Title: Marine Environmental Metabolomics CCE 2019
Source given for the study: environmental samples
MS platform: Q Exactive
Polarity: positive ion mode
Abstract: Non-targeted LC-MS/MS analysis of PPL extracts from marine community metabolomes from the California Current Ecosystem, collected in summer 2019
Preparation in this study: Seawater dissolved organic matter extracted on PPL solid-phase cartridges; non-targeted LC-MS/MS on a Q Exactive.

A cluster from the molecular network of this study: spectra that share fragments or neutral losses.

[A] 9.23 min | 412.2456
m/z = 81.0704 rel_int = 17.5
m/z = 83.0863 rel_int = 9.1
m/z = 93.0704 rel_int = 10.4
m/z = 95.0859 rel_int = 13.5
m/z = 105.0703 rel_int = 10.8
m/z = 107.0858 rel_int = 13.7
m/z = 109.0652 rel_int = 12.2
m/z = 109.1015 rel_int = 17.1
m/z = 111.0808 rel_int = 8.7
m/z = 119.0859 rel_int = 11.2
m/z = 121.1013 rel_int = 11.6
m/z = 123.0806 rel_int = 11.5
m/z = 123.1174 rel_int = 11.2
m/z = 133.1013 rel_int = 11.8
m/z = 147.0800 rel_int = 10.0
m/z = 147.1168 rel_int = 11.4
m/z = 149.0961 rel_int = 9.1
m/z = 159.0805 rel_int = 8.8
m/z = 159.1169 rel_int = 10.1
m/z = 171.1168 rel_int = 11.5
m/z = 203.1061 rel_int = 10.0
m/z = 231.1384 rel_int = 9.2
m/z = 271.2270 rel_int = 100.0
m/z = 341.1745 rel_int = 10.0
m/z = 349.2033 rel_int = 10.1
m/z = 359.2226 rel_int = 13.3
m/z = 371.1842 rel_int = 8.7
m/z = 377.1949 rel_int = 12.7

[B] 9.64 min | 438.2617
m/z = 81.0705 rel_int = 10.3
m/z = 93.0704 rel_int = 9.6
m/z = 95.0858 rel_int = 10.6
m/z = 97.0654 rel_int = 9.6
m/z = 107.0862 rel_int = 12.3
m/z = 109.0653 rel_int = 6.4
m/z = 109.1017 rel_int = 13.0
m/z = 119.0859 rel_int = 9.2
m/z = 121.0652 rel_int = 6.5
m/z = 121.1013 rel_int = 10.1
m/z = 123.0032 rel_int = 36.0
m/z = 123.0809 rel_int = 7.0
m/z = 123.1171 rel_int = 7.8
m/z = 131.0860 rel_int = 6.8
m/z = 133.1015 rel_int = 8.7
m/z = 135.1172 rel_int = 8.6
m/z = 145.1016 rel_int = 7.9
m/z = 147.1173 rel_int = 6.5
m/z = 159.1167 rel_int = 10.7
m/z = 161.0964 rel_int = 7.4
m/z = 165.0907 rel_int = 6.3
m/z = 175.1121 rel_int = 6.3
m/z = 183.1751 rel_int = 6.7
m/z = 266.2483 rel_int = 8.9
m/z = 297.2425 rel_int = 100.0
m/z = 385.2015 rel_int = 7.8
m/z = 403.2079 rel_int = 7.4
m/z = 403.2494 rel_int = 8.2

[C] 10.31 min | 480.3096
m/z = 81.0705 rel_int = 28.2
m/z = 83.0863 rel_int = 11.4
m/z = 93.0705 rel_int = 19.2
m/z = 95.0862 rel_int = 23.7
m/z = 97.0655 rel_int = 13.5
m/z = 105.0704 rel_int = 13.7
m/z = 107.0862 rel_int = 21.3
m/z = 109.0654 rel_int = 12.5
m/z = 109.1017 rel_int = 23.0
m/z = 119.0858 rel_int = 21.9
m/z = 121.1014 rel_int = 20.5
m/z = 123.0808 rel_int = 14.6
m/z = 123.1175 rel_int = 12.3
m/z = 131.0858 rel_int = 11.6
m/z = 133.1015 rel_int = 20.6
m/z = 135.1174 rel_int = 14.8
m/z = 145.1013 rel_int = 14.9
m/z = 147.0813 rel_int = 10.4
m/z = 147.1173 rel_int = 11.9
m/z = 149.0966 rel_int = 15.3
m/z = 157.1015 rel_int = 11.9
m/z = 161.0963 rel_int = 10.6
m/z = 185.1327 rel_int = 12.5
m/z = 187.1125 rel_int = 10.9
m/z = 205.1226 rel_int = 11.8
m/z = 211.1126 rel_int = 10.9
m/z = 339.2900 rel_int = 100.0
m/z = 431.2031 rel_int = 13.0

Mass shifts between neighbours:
C = B +C3H6 (42.0479)
B = A +C2H2 (26.0161)

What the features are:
C: Fragments: 339.2900 C21H39O3+, 95.0862 C7H11+, 81.0705 C6H9+. Fragments are those of a lysophosphatidylethanolamine. Mass fits LPE 18:1, C23H46NO7P, as [M+H]+. The chain is known only by its carbons and double bonds.
B: Fragment formulas: 297.2425 C18H33O3+, 159.1167 C12H15+, 109.1017 C8H13+, 107.0862 C8H11+, 95.0858 C7H11+, 81.0705 C6H9+. Lipid: LPE 15:1 (C20H40NO7P, [M+H]+).
A: Fragments are those of a lysophosphatidylethanolamine. Mass fits LPE 13:0, C18H38NO7P, as [M+H]+.
